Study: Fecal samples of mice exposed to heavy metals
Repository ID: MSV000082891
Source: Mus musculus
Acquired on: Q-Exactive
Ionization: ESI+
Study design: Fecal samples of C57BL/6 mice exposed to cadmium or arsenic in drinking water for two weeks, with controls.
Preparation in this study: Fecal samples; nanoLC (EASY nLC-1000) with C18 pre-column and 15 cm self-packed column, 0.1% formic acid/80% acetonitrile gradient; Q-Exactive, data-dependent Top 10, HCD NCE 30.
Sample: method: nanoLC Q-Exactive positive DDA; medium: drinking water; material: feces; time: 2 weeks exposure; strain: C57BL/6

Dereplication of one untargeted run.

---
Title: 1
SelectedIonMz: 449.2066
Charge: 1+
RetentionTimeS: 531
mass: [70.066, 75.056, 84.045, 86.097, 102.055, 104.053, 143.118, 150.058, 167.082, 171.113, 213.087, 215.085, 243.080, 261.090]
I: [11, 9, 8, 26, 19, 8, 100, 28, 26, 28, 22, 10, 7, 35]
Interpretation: Likely formula C18H32N4O7S ([M+H]+, ion C18H33N4O7S+). Class: Polypeptides.
Possible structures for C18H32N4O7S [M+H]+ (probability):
  CCC(C)C(NC(=O)CN)C(=O)NC(CCC(=O)O)C(=O)NC(CCSC)C(=O)O (in silico) (0.14)
  other (0.86)
Peaks:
  70.066 C4H8N+
  75.056 C2H7N2O+
  84.045 C4H6NO+
  86.097 C5H12N+
  102.055 C4H8NO2+
  104.053 C4H10NS+
  143.118 C7H15N2O+
  150.058 C5H12NO2S+
  167.082 C8H11N2O2+
  171.113 C8H15N2O2+
  213.087 C9H13N2O4+
  215.085 C9H15N2O2S+
  261.090 C10H17N2O4S+

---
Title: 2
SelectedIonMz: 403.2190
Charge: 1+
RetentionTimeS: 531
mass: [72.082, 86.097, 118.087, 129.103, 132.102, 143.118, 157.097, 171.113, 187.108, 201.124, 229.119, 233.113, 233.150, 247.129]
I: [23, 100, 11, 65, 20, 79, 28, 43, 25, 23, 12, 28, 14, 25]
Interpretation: Likely formula C17H30N4O7 ([M+H]+, ion C17H31N4O7+). Class: Polypeptides.
Peaks:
  72.082 C4H10N+
  86.097 C5H12N+
  118.087 C5H12NO2+
  129.103 C6H13N2O+
  132.102 C6H14NO2+
  143.118 C7H15N2O+
  157.097 C7H13N2O2+
  171.113 C8H15N2O2+
  187.108 C8H15N2O3+
  201.124 C9H17N2O3+
  229.119 C10H17N2O4+
  233.113 C9H17N2O5+
  233.150 C10H21N2O4+
  247.129 C10H19N2O5+

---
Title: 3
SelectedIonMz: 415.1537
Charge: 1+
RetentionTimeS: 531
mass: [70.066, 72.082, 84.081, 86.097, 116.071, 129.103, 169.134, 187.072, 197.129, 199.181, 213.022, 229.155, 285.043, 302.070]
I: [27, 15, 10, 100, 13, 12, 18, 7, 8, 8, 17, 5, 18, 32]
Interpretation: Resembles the [M+H]+ spectrum of Leu-met (CSCCC(NC(=O)C(N)CC(C)C)C(=O)O, m/z 263.1424); the precursor differs by +C7H4O4. Likely C18H26N2O7S, observed as [M+H]+. The link is tentative.
Peaks:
  70.066 C4H8N+
  72.082 C4H10N+
  84.081 C5H10N+
  86.097 C5H12N+
  116.071 C5H10NO2+
  129.103 C6H13N2O+
  169.134 C9H17N2O+
  285.043 C12H13O6S+
  302.070 C12H16NO6S+

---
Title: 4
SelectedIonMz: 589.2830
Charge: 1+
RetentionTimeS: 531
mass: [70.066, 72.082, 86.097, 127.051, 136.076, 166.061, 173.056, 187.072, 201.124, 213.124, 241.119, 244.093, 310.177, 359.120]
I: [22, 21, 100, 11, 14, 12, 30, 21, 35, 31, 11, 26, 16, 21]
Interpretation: Likely formula C24H40N6O11 ([M+H]+, ion C24H41N6O11+). Class: Carboxylic acids and derivatives.
Peaks:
  70.066 C4H8N+
  72.082 C4H10N+
  86.097 C5H12N+
  127.051 C5H7N2O2+
  136.076 C8H10NO+
  166.061 C7H8N3O2+
  173.056 C6H9N2O4+
  187.072 C7H11N2O4+
  201.124 C9H17N2O3+
  213.124 C10H17N2O3+
  241.119 C11H17N2O4+
  244.093 C9H14N3O5+
  310.177 C15H24N3O4+
  359.120 C13H19N4O8+

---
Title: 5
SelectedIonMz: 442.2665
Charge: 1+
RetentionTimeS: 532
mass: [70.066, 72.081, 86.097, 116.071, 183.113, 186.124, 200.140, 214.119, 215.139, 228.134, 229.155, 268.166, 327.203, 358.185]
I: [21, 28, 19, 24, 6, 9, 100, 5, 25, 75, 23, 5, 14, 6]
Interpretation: Likely formula C20H35N5O6 ([M+H]+, ion C20H36N5O6+).
Peaks:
  70.066 C4H8N+
  72.081 C4H10N+
  86.097 C5H12N+
  116.071 C5H10NO2+
  183.113 C9H15N2O2+
  186.124 C8H16N3O2+
  200.140 C9H18N3O2+
  214.119 C9H16N3O3+
  215.139 C10H19N2O3+
  228.134 C10H18N3O3+
  229.155 C11H21N2O3+
  268.166 C13H22N3O3+
  327.203 C15H27N4O4+

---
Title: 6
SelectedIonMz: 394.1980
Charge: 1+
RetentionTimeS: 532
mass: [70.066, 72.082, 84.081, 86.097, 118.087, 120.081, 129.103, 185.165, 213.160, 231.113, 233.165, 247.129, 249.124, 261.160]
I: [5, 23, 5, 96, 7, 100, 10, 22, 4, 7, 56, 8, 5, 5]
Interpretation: Likely formula C19H27N3O6 ([M+H]+, ion C19H28N3O6+). Class: Carboxylic acids and derivatives.
Possible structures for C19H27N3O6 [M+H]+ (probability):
  Ile-Phe-Asp, CCC(C)C(N)C(=O)NC(Cc1ccccc1)C(=O)NC(CC(=O)O)C(=O)O (0.51)
  Leu-Phe-Asp, CC(C)CC(N)C(=O)NC(Cc1ccccc1)C(=O)NC(CC(=O)O)C(=O)O (0.09)
  other (0.40)
Peaks:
  70.066 C4H8N+
  72.082 C4H10N+
  84.081 C5H10N+
  86.097 C5H12N+
  118.087 C5H12NO2+
  120.081 C8H10N+
  129.103 C6H13N2O+
  185.165 C10H21N2O+
  231.113 C13H15N2O2+
  233.165 C14H21N2O+
  247.129 C10H19N2O5+
  249.124 C13H17N2O3+
  261.160 C15H21N2O2+

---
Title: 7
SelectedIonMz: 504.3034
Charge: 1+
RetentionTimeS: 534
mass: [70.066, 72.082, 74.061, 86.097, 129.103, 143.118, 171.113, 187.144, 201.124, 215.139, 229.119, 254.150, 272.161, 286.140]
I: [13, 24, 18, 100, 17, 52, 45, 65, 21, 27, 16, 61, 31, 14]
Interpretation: Likely formula C22H41N5O8 ([M+H]+, ion C22H42N5O8+).
Peaks:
  70.066 C4H8N+
  72.082 C4H10N+
  74.061 C3H8NO+
  86.097 C5H12N+
  129.103 C6H13N2O+
  143.118 C7H15N2O+
  171.113 C8H15N2O2+
  187.144 C9H19N2O2+
  201.124 C9H17N2O3+
  215.139 C10H19N2O3+
  229.119 C10H17N2O4+
  254.150 C12H20N3O3+
  272.161 C12H22N3O4+
  286.140 C12H20N3O5+

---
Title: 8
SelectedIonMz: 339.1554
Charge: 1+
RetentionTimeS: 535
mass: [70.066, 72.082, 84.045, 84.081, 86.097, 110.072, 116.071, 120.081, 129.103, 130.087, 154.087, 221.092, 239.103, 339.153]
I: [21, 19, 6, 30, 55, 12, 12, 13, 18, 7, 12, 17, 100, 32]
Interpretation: Ion formula probably C16H23N2O6+. Another ion of the same compound would help confirm this.
Peaks:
  70.066 C4H8N+
  72.082 C4H10N+
  84.045 C4H6NO+
  84.081 C5H10N+
  86.097 C5H12N+
  116.071 C5H10NO2+
  120.081 C8H10N+
  129.103 C6H13N2O+
  130.087 C6H12NO2+
  154.087 C8H12NO2+
  221.092 C11H13N2O3+
  239.103 C11H15N2O4+
  339.153 C16H23N2O6+ (precursor)
